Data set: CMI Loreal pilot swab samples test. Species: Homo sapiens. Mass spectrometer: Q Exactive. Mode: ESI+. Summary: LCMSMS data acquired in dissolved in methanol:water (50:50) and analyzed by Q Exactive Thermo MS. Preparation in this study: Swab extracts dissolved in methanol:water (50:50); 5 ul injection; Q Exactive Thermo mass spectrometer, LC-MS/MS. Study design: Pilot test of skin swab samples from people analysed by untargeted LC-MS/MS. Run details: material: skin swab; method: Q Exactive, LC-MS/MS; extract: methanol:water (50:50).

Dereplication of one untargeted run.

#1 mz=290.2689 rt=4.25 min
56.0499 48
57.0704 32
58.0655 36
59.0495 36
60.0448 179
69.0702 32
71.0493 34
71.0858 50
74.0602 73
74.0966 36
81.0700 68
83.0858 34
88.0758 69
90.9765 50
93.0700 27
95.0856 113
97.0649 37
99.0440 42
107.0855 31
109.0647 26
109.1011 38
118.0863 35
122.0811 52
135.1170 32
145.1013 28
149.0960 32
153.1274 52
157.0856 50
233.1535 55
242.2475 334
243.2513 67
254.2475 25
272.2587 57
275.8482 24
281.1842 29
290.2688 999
Composition C16H36NO3+; not identified further. (p = 0.95).
Assigned peaks: 290.2688 precursor | 272.2587 C16H34NO2+ (H2O lost) | 254.2475 C16H32NO+ (2 H2O lost) | 242.2475 C15H32NO+ (CH4O2 lost) | 153.1274 C10H17O+ | 135.1170 C10H15+ | 122.0811 C4H12NO3+ | 118.0863 C5H12NO2+ | 109.1011 C8H13+ | 109.0647 C7H9O+ | 107.0855 C8H11+ | 99.0440 C5H7O2+ | 97.0649 C6H9O+ | 95.0856 C7H11+ | 93.0700 C7H9+ | 88.0758 C4H10NO+ | 83.0858 C6H11+ | 81.0700 C6H9+ | 74.0966 C4H12N+ | 74.0602 C3H8NO+ | 71.0858 C5H11+ | 71.0493 C4H7O+ | 69.0702 C5H9+ | 60.0448 C2H6NO+ | 59.0495 C3H7O+ | 58.0655 C3H8N+ | 57.0704 C4H9+ | 56.0499 C3H6N+

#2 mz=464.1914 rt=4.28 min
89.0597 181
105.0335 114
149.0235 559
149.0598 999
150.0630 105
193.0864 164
Ion C23H30NO9+, likely [M+NH4]+ of C23H26O9; structure open. Class: Benzene and substituted derivatives. (p = 0.99).
Ranked candidates for C23H26O9 [M+NH4]+: 0.23 O=C(OCCOCCOC(=O)c1ccccc1C(=O)OCCOCCO)c1ccccc1 (in silico) | 0.77 something else
Assigned peaks: 193.0864 C11H13O3+ | 149.0598 C9H9O2+ | 149.0235 C8H5O3+ | 105.0335 C7H5O+ | 89.0597 C4H9O2+

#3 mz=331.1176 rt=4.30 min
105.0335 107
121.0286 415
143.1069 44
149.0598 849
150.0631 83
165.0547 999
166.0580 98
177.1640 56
Ion C18H19O6+, likely [M+H]+ of C18H18O6; structure open. Class: Benzene and substituted derivatives. (p = 0.97).
Ranked candidates for C18H18O6 [M+H]+: 0.15 O=C(OCCOCCOC(=O)c1ccc(O)cc1)c1ccccc1 (in silico) | 0.03 O=C(OCCOCCOC(=O)c1ccccc1O)c1ccccc1 (in silico) | 0.82 something else
Assigned peaks: 165.0547 C9H9O3+ | 149.0598 C9H9O2+ | 121.0286 C7H5O2+ | 105.0335 C7H5O+

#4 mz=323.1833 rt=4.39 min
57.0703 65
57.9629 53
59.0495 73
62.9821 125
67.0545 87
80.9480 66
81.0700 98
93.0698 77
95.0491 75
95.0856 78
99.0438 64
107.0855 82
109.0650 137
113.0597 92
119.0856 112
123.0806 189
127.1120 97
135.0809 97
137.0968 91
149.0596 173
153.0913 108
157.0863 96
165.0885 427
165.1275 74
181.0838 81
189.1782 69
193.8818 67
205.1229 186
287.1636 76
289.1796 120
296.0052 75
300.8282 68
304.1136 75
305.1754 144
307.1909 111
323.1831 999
Ion C16H28NaO5+, likely [M+Na]+ of C16H28O5; structure open. Another ion of the same compound would help confirm this. (p = 0.92).
Assigned peaks: 323.1831 precursor | 205.1229 C13H17O2+ | 181.0838 C8H14NaO3+ | 165.1275 C11H17O+ | 165.0885 C8H14NaO2+ | 157.0863 C8H13O3+ | 153.0913 C9H13O2+ | 149.0596 C9H9O2+ | 137.0968 C9H13O+ | 135.0809 C9H11O+ | 127.1120 C8H15O+ | 123.0806 C8H11O+ | 119.0856 C9H11+ | 113.0597 C6H9O2+ | 109.0650 C7H9O+ | 107.0855 C8H11+ | 99.0438 C5H7O2+ | 95.0856 C7H11+ | 95.0491 C6H7O+ | 93.0698 C7H9+ | 81.0700 C6H9+ | 67.0545 C5H7+ | 59.0495 C3H7O+ | 57.0703 C4H9+

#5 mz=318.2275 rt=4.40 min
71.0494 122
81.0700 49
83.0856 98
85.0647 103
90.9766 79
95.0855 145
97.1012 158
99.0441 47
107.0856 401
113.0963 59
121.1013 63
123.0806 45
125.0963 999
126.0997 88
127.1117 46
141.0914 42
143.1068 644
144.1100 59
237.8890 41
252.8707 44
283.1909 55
Ion C16H32NO5+, likely [M+NH4]+ of C16H28O5; structure open. (p = 0.96).
Assigned peaks: 283.1909 C16H27O4+ (H2O + NH3 lost) | 143.1068 C8H15O2+ | 141.0914 C8H13O2+ | 127.1117 C8H15O+ | 125.0963 C8H13O+ | 123.0806 C8H11O+ | 121.1013 C9H13+ | 113.0963 C7H13O+ | 107.0856 C8H11+ | 99.0441 C5H7O2+ | 97.1012 C7H13+ | 95.0855 C7H11+ | 85.0647 C5H9O+ | 83.0856 C6H11+ | 81.0700 C6H9+ | 71.0494 C4H7O+

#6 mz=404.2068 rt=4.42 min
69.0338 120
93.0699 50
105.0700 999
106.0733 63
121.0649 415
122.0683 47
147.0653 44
Composition C22H30NO6+; not identified further. (p = 1.00).
Assigned peaks: 147.0653 C6H11O4+ | 121.0649 C8H9O+ | 105.0700 C8H9+ | 93.0699 C7H9+ | 69.0338 C4H5O+

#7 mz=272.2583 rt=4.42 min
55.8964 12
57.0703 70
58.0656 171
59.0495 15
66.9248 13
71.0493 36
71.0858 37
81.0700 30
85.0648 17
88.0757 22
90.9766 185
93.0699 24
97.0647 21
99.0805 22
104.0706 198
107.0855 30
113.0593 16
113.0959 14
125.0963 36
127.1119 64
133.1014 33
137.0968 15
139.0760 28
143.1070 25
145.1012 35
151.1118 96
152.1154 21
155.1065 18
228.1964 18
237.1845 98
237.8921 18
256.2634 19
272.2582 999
Composition C16H34NO2+; not identified further. (p = 0.99).
Assigned peaks: 272.2582 precursor | 228.1964 C13H26NO2+ (C3H8 lost) | 143.1070 C8H15O2+ | 137.0968 C9H13O+ | 133.1014 C10H13+ | 127.1119 C8H15O+ | 125.0963 C8H13O+ | 113.0959 C7H13O+ | 113.0593 C6H9O2+ | 107.0855 C8H11+ | 104.0706 C4H10NO2+ | 99.0805 C6H11O+ | 97.0647 C6H9O+ | 93.0699 C7H9+ | 88.0757 C4H10NO+ | 85.0648 C5H9O+ | 81.0700 C6H9+ | 71.0858 C5H11+ | 71.0493 C4H7O+ | 59.0495 C3H7O+ | 58.0656 C3H8N+ | 57.0703 C4H9+

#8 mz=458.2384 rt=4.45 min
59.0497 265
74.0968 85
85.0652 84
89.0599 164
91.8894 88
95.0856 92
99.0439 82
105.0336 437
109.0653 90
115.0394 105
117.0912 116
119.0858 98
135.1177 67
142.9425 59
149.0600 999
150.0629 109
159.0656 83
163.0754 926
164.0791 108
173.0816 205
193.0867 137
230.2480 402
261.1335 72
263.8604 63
Composition C22H36NO9+; not identified further. (p = 0.96).
Assigned peaks: 261.1335 C12H21O6+ | 230.2480 C14H32NO+ | 193.0867 C11H13O3+ | 173.0816 C8H13O4+ | 163.0754 C10H11O2+ | 159.0656 C7H11O4+ | 149.0600 C9H9O2+ | 135.1177 C10H15+ | 119.0858 C9H11+ | 117.0912 C6H13O2+ | 115.0394 C5H7O3+ | 109.0653 C7H9O+ | 105.0336 C7H5O+ | 99.0439 C5H7O2+ | 95.0856 C7H11+ | 89.0599 C4H9O2+ | 85.0652 C5H9O+ | 59.0497 C3H7O+

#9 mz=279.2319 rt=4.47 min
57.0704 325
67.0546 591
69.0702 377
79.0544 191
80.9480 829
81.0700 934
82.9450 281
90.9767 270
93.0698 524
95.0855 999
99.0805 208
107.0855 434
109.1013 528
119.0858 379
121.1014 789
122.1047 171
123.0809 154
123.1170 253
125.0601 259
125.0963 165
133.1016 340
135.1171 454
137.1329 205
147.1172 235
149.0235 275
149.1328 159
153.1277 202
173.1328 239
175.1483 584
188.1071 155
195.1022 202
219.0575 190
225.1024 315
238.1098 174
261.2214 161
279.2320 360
Composition C18H31O2+; not identified further. (p = 1.00).
Assigned peaks: 279.2320 precursor | 261.2214 C18H29O+ (H2O lost) | 175.1483 C13H19+ | 153.1277 C10H17O+ | 149.1328 C11H17+ | 147.1172 C11H15+ | 137.1329 C10H17+ | 135.1171 C10H15+ | 133.1016 C10H13+ | 125.0963 C8H13O+ | 125.0601 C7H9O2+ | 123.1170 C9H15+ | 123.0809 C8H11O+ | 121.1014 C9H13+ | 119.0858 C9H11+ | 109.1013 C8H13+ | 107.0855 C8H11+ | 99.0805 C6H11O+ | 95.0855 C7H11+ | 93.0698 C7H9+ | 81.0700 C6H9+ | 79.0544 C6H7+ | 69.0702 C5H9+ | 67.0546 C5H7+ | 57.0704 C4H9+

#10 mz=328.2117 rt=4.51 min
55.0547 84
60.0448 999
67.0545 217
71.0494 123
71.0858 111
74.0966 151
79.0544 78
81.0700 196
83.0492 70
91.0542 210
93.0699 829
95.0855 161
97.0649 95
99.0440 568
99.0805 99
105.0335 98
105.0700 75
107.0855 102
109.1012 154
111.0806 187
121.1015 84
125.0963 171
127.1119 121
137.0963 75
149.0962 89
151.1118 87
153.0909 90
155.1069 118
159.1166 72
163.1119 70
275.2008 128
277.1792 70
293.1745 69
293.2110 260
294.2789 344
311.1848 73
Composition C17H30NO5+; not identified further. (p = 0.92).
Assigned peaks: 311.1848 C17H27O5+ (NH3 lost) | 293.1745 C17H25O4+ (H2O + NH3 lost) | 163.1119 C11H15O+ | 159.1166 C12H15+ | 155.1069 C9H15O2+ | 153.0909 C9H13O2+ | 151.1118 C10H15O+ | 149.0962 C10H13O+ | 137.0963 C9H13O+ | 127.1119 C8H15O+ | 125.0963 C8H13O+ | 121.1015 C9H13+ | 111.0806 C7H11O+ | 109.1012 C8H13+ | 107.0855 C8H11+ | 105.0700 C8H9+ | 105.0335 C7H5O+ | 99.0805 C6H11O+ | 99.0440 C5H7O2+ | 97.0649 C6H9O+ | 95.0855 C7H11+ | 93.0699 C7H9+ | 91.0542 C7H7+ | 83.0492 C5H7O+ | 81.0700 C6H9+ | 79.0544 C6H7+ | 71.0858 C5H11+ | 71.0494 C4H7O+ | 67.0545 C5H7+ | 55.0547 C4H7+

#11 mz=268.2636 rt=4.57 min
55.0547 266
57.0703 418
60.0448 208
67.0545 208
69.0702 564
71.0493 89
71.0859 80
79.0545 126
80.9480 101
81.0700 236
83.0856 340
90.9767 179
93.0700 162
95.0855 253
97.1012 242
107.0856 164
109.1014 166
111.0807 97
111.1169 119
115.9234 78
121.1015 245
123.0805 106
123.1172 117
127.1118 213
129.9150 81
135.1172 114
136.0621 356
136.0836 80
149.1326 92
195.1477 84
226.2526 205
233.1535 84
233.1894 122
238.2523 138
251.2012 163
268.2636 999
Composition C17H34NO+; not identified further. (p = 1.00).
Ranked candidates for C17H33NO [M+H]+: 0.12 N-[(E)-pentadec-2-enyl]acetamide, CCCCCCCCCCCCC=CCNC(C)=O | 0.88 something else
Assigned peaks: 268.2636 precursor | 238.2523 C16H32N+ (CH2O lost) | 226.2526 C15H32N+ (C2H2O lost) | 135.1172 C10H15+ | 127.1118 C8H15O+ | 123.1172 C9H15+ | 123.0805 C8H11O+ | 121.1015 C9H13+ | 111.1169 C8H15+ | 111.0807 C7H11O+ | 109.1014 C8H13+ | 107.0856 C8H11+ | 97.1012 C7H13+ | 95.0855 C7H11+ | 93.0700 C7H9+ | 83.0856 C6H11+ | 81.0700 C6H9+ | 79.0545 C6H7+ | 71.0859 C5H11+ | 71.0493 C4H7O+ | 69.0702 C5H9+ | 67.0545 C5H7+ | 60.0448 C2H6NO+ | 57.0703 C4H9+ | 55.0547 C4H7+

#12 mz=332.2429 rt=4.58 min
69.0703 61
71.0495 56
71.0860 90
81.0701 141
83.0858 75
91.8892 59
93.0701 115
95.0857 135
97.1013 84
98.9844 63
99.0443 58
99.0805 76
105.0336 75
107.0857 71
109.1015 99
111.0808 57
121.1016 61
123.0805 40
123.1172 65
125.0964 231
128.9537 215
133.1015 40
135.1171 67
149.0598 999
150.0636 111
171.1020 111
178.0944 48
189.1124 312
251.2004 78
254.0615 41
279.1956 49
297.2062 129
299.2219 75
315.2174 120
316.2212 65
Composition C17H34NO5+; not identified further. (p = 0.90).
Assigned peaks: 315.2174 C17H31O5+ (NH3 lost) | 297.2062 C17H29O4+ (H2O + NH3 lost) | 279.1956 C17H27O3+ (2 H2O + NH3 lost) | 251.2004 C16H27O2+ (CH7NO3 lost) | 189.1124 C9H17O4+ | 171.1020 C9H15O3+ | 149.0598 C9H9O2+ | 135.1171 C10H15+ | 133.1015 C10H13+ | 125.0964 C8H13O+ | 123.1172 C9H15+ | 123.0805 C8H11O+ | 121.1016 C9H13+ | 111.0808 C7H11O+ | 109.1015 C8H13+ | 107.0857 C8H11+ | 105.0336 C7H5O+ | 99.0805 C6H11O+ | 99.0443 C5H7O2+ | 97.1013 C7H13+ | 95.0857 C7H11+ | 93.0701 C7H9+ | 83.0858 C6H11+ | 81.0701 C6H9+ | 71.0860 C5H11+ | 71.0495 C4H7O+ | 69.0703 C5H9+

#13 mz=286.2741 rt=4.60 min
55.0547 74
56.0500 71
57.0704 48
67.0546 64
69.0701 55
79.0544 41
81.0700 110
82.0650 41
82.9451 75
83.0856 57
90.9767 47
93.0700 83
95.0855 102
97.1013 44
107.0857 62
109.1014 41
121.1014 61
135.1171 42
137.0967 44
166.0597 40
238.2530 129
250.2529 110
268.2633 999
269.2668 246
Ion C17H36NO2+, likely [M+H]+ of C17H35NO2; structure open. Class: Organooxygen compounds. (p = 0.95).
Assigned peaks: 268.2633 C17H34NO+ (H2O lost) | 250.2529 C17H32N+ (2 H2O lost) | 238.2530 C16H32N+ (CH4O2 lost) | 137.0967 C9H13O+ | 135.1171 C10H15+ | 121.1014 C9H13+ | 109.1014 C8H13+ | 107.0857 C8H11+ | 97.1013 C7H13+ | 95.0855 C7H11+ | 93.0700 C7H9+ | 83.0856 C6H11+ | 82.0650 C5H8N+ | 81.0700 C6H9+ | 79.0544 C6H7+ | 69.0701 C5H9+ | 67.0546 C5H7+ | 57.0704 C4H9+ | 56.0500 C3H6N+ | 55.0547 C4H7+

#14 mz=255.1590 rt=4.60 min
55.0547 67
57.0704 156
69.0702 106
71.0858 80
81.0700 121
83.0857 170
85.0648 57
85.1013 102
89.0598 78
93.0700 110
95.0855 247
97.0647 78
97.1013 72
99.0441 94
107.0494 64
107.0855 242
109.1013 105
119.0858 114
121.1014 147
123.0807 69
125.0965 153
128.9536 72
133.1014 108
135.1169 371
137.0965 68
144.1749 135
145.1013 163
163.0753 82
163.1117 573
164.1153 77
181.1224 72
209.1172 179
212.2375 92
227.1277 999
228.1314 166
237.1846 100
Ion C14H23O4+, likely [M+H]+ of C14H22O4; structure open. (p = 0.95).
Assigned peaks: 227.1277 C12H19O4+ (C2H4 lost) | 209.1172 C12H17O3+ (C2H6O lost) | 181.1224 C11H17O2+ (C3H6O2 lost) | 163.1117 C11H15O+ (C3H8O3 lost) | 145.1013 C11H13+ | 137.0965 C9H13O+ | 135.1169 C10H15+ | 133.1014 C10H13+ | 125.0965 C8H13O+ | 123.0807 C8H11O+ | 121.1014 C9H13+ | 119.0858 C9H11+ | 109.1013 C8H13+ | 107.0855 C8H11+ | 107.0494 C7H7O+ | 99.0441 C5H7O2+ | 97.1013 C7H13+ | 97.0647 C6H9O+ | 95.0855 C7H11+ | 93.0700 C7H9+ | 85.1013 C6H13+ | 85.0648 C5H9O+ | 83.0857 C6H11+ | 81.0700 C6H9+ | 71.0858 C5H11+ | 69.0702 C5H9+ | 57.0704 C4H9+ | 55.0547 C4H7+

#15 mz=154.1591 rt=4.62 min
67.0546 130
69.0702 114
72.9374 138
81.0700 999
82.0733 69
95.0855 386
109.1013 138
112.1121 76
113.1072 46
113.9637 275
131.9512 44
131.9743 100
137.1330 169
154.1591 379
Composition C10H20N+; not identified further. (p = 1.00).
Assigned peaks: 154.1591 precursor | 137.1330 C10H17+ (NH3 lost) | 112.1121 C7H14N+ (C3H6 lost) | 109.1013 C8H13+ (C2H7N lost) | 95.0855 C7H11+ (C3H9N lost) | 81.0700 C6H9+ (C4H11N lost) | 69.0702 C5H9+ (C5H11N lost) | 67.0546 C5H7+ (C5H13N lost)

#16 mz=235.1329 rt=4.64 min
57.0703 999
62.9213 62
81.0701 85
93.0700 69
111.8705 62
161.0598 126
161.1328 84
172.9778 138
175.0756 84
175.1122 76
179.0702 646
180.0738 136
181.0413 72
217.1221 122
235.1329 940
Composition C14H19O3+; not identified further. (p = 1.00).
Assigned peaks: 235.1329 precursor | 217.1221 C14H17O2+ (H2O lost) | 179.0702 C10H11O3+ (C4H8 lost) | 175.1122 C12H15O+ (C2H4O2 lost) | 175.0756 C11H11O2+ (C3H8O lost) | 161.1328 C12H17+ (C2H2O3 lost) | 161.0598 C10H9O2+ (C4H10O lost) | 93.0700 C7H9+ | 81.0701 C6H9+ | 57.0703 C4H9+

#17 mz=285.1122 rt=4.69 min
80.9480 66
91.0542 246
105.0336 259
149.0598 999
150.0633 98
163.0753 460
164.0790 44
Ion C17H17O4+, likely [M+H]+ of C17H16O4; structure open. (p = 0.95).
Ranked candidates for C17H16O4 [M+H]+: 0.49 2-(2-phenylacetyl)oxyethyl benzoate, O=C(Cc1ccccc1)OCCOC(=O)c1ccccc1 | 0.51 something else
Assigned peaks: 163.0753 C10H11O2+ | 149.0598 C9H9O2+ | 105.0336 C7H5O+ | 91.0542 C7H7+

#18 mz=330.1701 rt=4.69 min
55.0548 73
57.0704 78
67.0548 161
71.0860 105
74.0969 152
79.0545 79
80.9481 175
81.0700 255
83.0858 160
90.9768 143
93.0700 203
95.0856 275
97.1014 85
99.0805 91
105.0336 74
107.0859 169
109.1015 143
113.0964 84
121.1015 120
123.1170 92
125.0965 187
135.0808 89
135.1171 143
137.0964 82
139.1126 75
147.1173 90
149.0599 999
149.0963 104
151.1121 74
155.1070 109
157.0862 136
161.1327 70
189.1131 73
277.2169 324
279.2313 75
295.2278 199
Composition C19H24NO4+; not identified further. (p = 1.00).
Assigned peaks: 189.1131 C9H17O4+ | 161.1327 C12H17+ | 157.0862 C8H13O3+ | 155.1070 C9H15O2+ | 151.1121 C10H15O+ | 149.0963 C10H13O+ | 149.0599 C9H9O2+ | 147.1173 C11H15+ | 139.1126 C9H15O+ | 137.0964 C9H13O+ | 135.1171 C10H15+ | 135.0808 C9H11O+ | 125.0965 C8H13O+ | 123.1170 C9H15+ | 121.1015 C9H13+ | 113.0964 C7H13O+ | 109.1015 C8H13+ | 107.0859 C8H11+ | 105.0336 C7H5O+ | 99.0805 C6H11O+ | 97.1014 C7H13+ | 95.0856 C7H11+ | 93.0700 C7H9+ | 83.0858 C6H11+ | 81.0700 C6H9+ | 79.0545 C6H7+ | 71.0860 C5H11+ | 67.0548 C5H7+ | 57.0704 C4H9+ | 55.0548 C4H7+
